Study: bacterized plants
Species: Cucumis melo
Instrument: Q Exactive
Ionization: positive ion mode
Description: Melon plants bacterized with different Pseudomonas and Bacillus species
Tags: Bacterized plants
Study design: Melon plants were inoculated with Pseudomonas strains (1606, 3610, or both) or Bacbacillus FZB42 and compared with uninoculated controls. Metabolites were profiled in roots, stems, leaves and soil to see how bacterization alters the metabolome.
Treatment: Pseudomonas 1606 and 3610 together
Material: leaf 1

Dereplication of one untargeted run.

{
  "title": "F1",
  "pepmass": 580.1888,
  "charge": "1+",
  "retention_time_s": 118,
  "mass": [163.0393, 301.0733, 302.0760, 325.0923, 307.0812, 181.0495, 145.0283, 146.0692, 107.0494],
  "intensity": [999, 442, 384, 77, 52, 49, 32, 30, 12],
  "annotation": ["C9H7O3+", "C19H11NO3+•", "", "C15H17O8+", "C15H15O7+", "C9H9O4+", "", "", ""]
}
Ion formula C23H34NO16+; adduct and structure open. Estimated probability 0.95.

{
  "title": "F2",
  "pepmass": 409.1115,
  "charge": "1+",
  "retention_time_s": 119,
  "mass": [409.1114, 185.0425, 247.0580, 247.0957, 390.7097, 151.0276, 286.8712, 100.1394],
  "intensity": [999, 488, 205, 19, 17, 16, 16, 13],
  "annotation": ["C17H22NaO10+ precursor", "C6H10NaO5+", "C11H12NaO5+ (loss of C6H10O5)", "", "", "", "", ""]
}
Ion formula C17H22NaO10+; adduct and structure open. Estimated probability 0.90.
Chance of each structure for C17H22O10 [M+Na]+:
  COOc1ccc(C=CC(=O)OC2OC(CO)C(O)C(O)C2O)cc1OC 9%
  COC(=O)CCc1cc2c(cc1OC1OC(CO)C(O)C(O)C1O)OCO2 5%
  COc1cc(C=CC(=O)O)c(OC2OC(CO)C(O)C(O)C2O)cc1OC 5%
  not listed 81%

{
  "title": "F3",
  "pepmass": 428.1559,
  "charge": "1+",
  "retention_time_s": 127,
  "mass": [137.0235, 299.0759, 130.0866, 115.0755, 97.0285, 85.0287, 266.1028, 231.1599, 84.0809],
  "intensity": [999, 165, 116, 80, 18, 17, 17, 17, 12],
  "annotation": ["C7H5O3+", "C13H15O8+ (loss of C6H11NO2)", "C6H12NO2+", "C6H11O2+", "", "", "", "", ""]
}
Ion formula C19H26NO10+; adduct and structure open. Estimated probability 0.98.

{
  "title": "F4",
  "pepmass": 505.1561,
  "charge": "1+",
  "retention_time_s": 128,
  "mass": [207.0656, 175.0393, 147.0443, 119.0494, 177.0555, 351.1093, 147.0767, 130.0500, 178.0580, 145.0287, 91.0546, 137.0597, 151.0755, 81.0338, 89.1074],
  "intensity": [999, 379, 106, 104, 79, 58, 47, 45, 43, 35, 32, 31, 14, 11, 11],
  "annotation": ["C11H11O4+", "C10H7O3+", "C9H7O2+", "C8H7O+", "C10H9O3+", "C17H19O8+ (loss of C4H10O6)", "", "", "", "", "", "", "", "", ""]
}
Ion C21H29O14+, likely [M+H]+ of C21H28O14; structure open. Class: Fatty Acyls. Estimated probability 0.97.
Chance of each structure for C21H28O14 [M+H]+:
  COc1cc(C=CC(=O)OCC2OC(OCC(O)C(O)C(=O)O)C(O)C(O)C2O)cc(OC)c1O (in silico) 21%
  not listed 79%

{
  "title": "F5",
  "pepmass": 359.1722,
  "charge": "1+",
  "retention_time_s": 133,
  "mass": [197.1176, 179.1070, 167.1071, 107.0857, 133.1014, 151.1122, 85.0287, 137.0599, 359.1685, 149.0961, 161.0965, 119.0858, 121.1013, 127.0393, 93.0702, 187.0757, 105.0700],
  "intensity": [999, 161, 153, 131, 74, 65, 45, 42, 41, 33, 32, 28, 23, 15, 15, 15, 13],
  "annotation": ["C11H17O3+ (loss of C6H10O5)", "C11H15O2+ (loss of C6H12O6)", "C10H15O2+ (loss of C7H12O6)", "C8H11+", "C10H13+", "C10H15O+", "C4H5O2+", "C8H9O2+", "C17H27O8+ precursor", "", "", "", "", "", "", "", ""]
}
Ion C17H27O8+, likely [M+H]+ of C17H26O8; structure open. Estimated probability 0.99.

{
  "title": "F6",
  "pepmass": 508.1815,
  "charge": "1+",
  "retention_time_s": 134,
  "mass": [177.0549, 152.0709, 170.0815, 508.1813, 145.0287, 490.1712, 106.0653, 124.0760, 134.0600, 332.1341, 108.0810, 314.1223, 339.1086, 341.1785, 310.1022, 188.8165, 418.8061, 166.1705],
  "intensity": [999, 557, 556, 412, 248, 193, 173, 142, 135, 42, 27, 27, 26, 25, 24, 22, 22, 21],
  "annotation": ["C10H9O3+", "C8H10NO2+", "C8H12NO3+", "C24H30NO11+ precursor", "C9H5O2+", "C24H28NO10+ (loss of H2O)", "C7H8N+", "C7H10NO+", "C8H8NO+", "C14H22NO8+ (loss of C10H8O3)", "", "", "", "", "", "", "", ""]
}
Ion C24H30NO11+, likely [M+H]+ of C24H29NO11; structure open. Estimated probability 0.98.
Chance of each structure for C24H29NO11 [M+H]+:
  COc1cc(C=CC(=O)OCC2OC(OCc3cnc(C)c(O)c3CO)C(O)C(O)C2O)ccc1O (in silico) 17%
  not listed 83%

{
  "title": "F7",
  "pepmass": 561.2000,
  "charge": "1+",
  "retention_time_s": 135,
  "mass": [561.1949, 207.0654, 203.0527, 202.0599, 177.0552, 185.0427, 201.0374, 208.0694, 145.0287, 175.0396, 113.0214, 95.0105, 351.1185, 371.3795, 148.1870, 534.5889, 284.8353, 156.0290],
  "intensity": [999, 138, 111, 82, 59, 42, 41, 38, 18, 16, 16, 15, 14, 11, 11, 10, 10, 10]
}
No confident match or formula.

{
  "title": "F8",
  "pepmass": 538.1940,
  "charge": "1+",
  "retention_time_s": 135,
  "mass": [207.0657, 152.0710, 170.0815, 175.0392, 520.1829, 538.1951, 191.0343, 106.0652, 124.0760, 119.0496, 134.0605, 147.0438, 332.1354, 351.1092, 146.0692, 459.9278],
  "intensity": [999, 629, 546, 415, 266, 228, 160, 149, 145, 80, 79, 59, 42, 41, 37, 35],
  "annotation": ["C11H11O4+", "C8H10NO2+", "C8H12NO3+", "C10H7O3+", "C25H30NO11+ (loss of H2O)", "C25H32NO12+ precursor", "C10H7O4+", "C7H8N+", "C7H10NO+", "C8H7O+", "C8H8NO+", "C9H7O2+", "C14H22NO8+", "C17H19O8+ (loss of C8H13NO4)", "", ""]
}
Ion C25H32NO12+, likely [M+H]+ of C25H31NO12; structure open. Estimated probability 0.99.
Chance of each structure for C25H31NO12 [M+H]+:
  COc1cc(C=CC(=O)OCC2OC(OCc3cnc(C)c(O)c3CO)C(O)C(O)C2O)cc(OC)c1O (in silico) 19%
  not listed 81%
